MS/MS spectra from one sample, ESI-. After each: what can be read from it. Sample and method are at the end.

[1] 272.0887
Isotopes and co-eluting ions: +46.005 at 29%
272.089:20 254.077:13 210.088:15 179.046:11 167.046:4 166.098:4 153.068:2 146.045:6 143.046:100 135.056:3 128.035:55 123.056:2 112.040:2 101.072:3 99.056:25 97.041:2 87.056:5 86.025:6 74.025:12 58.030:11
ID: The ion is C10H14N3O6-. Likely class: Carboxylic acids and derivatives. tR 8.8 min. CE 40.
Fragment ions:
m/z 58.030 C2H4NO-
m/z 74.025 C2H4NO2- loss of C8H10N2O4
m/z 86.025 C3H4NO2- loss of C7H10N2O4
m/z 87.056 C3H7N2O- loss of C7H7NO5
m/z 99.056 C4H7N2O- loss of C6H7NO5
m/z 128.035 C5H6NO3- loss of C5H8N2O3
m/z 143.046 C5H7N2O3- loss of C5H7NO3
m/z 146.045 C5H8NO4- loss of C5H6N2O2
m/z 179.046 C8H7N2O3- loss of C2H7NO3
m/z 210.088 C9H12N3O3- loss of CH2O3
m/z 254.077 C10H12N3O5- loss of H2O
m/z 272.089 precursor

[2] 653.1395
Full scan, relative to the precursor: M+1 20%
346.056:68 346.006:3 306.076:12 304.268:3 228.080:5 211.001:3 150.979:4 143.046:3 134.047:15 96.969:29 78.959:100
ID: No confident match or formula. tR 8.8 min. CE 40.

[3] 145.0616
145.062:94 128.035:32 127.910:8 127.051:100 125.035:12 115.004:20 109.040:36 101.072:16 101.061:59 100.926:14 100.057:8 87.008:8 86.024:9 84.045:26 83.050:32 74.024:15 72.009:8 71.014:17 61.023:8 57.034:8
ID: Best ion formula, uncertain: C5H9N2O3-. This ion alone may not settle the call. tR 8.8 min. CE 40.
Fragment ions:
m/z 57.034 C3H5O- loss of C2H4N2O2
m/z 71.014 C3H3O2- loss of C2H6N2O
m/z 72.009 C2H2NO2- loss of C3H7NO
m/z 74.024 C2H4NO2- loss of C3H5NO
m/z 84.045 C4H6NO- loss of CH3NO2
m/z 86.024 C3H4NO2- loss of C2H5NO
m/z 87.008 C3H3O3- loss of C2H6N2
m/z 101.072 C4H9N2O- loss of CO2
m/z 109.040 C5H5N2O- loss of 2 H2O
m/z 127.051 C5H7N2O2- loss of H2O
m/z 128.035 C5H6NO3- loss of NH3
m/z 145.062 precursor

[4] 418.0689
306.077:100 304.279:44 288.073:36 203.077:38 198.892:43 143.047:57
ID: Not annotated. tR 8.9 min. CE 40.

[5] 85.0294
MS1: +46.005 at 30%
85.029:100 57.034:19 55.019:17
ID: Ion C4H5O2-, likely [M-H]- of C4H6O2; structure open. tR 8.9 min. CE 40.
Chance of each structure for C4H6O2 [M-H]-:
Methacrylic acid, C=C(C)C(=O)O, p=0.33
Crotonic acid, CC=CC(=O)O, p=0.14
none of these, p=0.53
Fragment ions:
m/z 55.019 C3H3O- loss of CH2O
m/z 57.034 C3H5O- loss of CO
m/z 85.029 precursor

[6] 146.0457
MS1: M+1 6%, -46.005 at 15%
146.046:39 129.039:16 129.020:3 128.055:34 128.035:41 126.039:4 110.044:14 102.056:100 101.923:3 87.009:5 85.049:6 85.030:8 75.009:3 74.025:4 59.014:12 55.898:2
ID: The ion is C5H8NO4-. Likely class: Carboxylic acids and derivatives. tR 8.9 min. CE 40.
Fragment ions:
m/z 59.014 C2H3O2- loss of C3H5NO2
m/z 74.025 C2H4NO2- loss of C3H4O2
m/z 85.030 C4H5O2- loss of CH3NO2
m/z 87.009 C3H3O3- loss of C2H5NO
m/z 102.056 C4H8NO2- loss of CO2
m/z 128.035 C5H6NO3- loss of H2O
m/z 146.046 precursor

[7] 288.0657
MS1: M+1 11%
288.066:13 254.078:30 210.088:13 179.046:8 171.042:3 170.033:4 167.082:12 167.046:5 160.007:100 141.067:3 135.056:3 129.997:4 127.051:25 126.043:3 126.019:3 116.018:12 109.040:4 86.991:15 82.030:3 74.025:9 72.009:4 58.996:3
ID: The ion is C10H14N3O5S-. Likely class: Carboxylic acids and derivatives. tR 8.9 min. CE 40.
Fragment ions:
m/z 72.009 C2H2NO2-
m/z 74.025 C2H4NO2-
m/z 86.991 C3H3OS-
m/z 116.018 C4H6NOS- loss of C6H8N2O4
m/z 127.051 C5H7N2O2- loss of C5H7NO3S
m/z 129.997 C4H4NO2S- loss of C6H10N2O3
m/z 160.007 C5H6NO3S- loss of C5H8N2O2
m/z 167.046 C7H7N2O3- loss of C3H7NO2S
m/z 167.082 C8H11N2O2- loss of C2H3NO3S
m/z 179.046 C8H7N2O3- loss of C2H7NO2S
m/z 210.088 C9H12N3O3- loss of CH2O2S
m/z 254.078 C10H12N3O5- loss of H2S
m/z 288.066 precursor

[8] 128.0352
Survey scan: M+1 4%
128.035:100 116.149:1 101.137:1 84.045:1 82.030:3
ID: The ion is C5H6NO3-. tR 8.9 min. CE 40.
Fragment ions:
m/z 82.030 C4H4NO- loss of CH2O2
m/z 84.045 C4H6NO- loss of CO2
m/z 128.035 precursor

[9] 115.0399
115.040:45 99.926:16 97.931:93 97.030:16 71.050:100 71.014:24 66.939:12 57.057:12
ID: Ion C5H7O3-, likely [M-H]- of C5H8O3; structure open. tR 8.9 min. CE 40.
Chance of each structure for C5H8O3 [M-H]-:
5-oxopentanoate, O=CCCCC(=O)O, p=0.26
6-hydroxyoxan-2-one, O=C1CCCC(O)O1, p=0.03
none of these, p=0.71
Fragment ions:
m/z 71.014 C3H3O2- loss of C2H4O
m/z 71.050 C4H7O- loss of CO2
m/z 97.030 C5H5O2- loss of H2O
m/z 115.040 precursor

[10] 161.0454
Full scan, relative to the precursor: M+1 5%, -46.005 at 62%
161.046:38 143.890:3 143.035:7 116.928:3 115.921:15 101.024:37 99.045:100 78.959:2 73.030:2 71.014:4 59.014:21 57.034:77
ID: Level 2: Meglutol | C6H10O5 | [M-H]- | CC(O)(CC(=O)O)CC(=O)O. Class: Lipids and lipid-like molecules / Fatty Acyls. tR 8.8 min. CE 40.
Fragment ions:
m/z 57.034 C3H5O- loss of C3H4O4
m/z 59.014 C2H3O2- acetate or sugar cross-ring ion
m/z 99.045 C5H7O2- loss of CH2O3
m/z 101.024 C4H5O3- (piece *C(C)(O)CC(=O)O)
m/z 161.046 precursor

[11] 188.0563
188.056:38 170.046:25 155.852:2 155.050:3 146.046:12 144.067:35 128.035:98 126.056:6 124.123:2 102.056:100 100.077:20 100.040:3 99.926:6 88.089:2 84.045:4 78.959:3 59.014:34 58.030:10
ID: [M-H]-, C7H11NO5, CC(=O)NC(CCC(=O)O)C(=O)O, N-acetyl-dl-glutamic acid [level 2]. Belongs to Organic acids and derivatives / Carboxylic acids and derivatives. tR 8.9 min. CE 40.
Fragment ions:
m/z 58.030 C2H4NO- loss of C5H6O4
m/z 59.014 C2H3O2- acetate or sugar cross-ring ion
m/z 84.045 C4H6NO- loss of C3H4O4
m/z 100.040 C4H6NO2- loss of C3H4O3
m/z 100.077 C5H10NO- loss of C2O4
m/z 102.056 C4H8NO2- loss of C3H2O3
m/z 126.056 C6H8NO2- loss of CH2O3
m/z 128.035 C5H6NO3- (piece *CC(NC(C)=O)C(=O)O)
m/z 144.067 C6H10NO3- loss of CO2
m/z 146.046 C5H8NO4- loss of C2H2O
m/z 170.046 C7H8NO4- loss of H2O
m/z 188.056 precursor

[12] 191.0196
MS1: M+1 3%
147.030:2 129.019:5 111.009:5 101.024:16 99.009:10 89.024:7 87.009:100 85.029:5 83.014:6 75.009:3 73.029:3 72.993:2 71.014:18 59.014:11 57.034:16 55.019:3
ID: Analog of 2-keto-3-deoxy-d-gluconic acid (O=C(O)C(=O)CC(O)C(O)CO); mass difference +13.9793, +O -H2. That gives C6H8O7 ([M-H]-). Reads as CH2 oxidized to a carbonyl. The scaffold is a hypothesis. tR 9.0 min. CE 40.
Fragment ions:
m/z 57.034 C3H5O- loss of C3H2O6
m/z 59.014 C2H3O2- loss of C4H4O5
m/z 71.014 C3H3O2- loss of C3H4O5
m/z 72.993 C2HO3- loss of C4H6O4
m/z 73.029 C3H5O2- loss of C3H2O5
m/z 83.014 C4H3O2- loss of C2H4O5
m/z 85.029 C4H5O2- loss of C2H2O5
m/z 87.009 C3H3O3- loss of C3H4O4
m/z 99.009 C4H3O3- loss of C2H4O4
m/z 129.019 C5H5O4- loss of CH2O3

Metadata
MS platform: Thermo Q Exactive HF-X Orbitrap
Sample: run type: pooled QC; method: data-dependent MS/MS, negative mode; material: Brain; chromatography: HILIC; SeQuant ZIC- pHILIC (150 x 2.1mm,5um)
Study: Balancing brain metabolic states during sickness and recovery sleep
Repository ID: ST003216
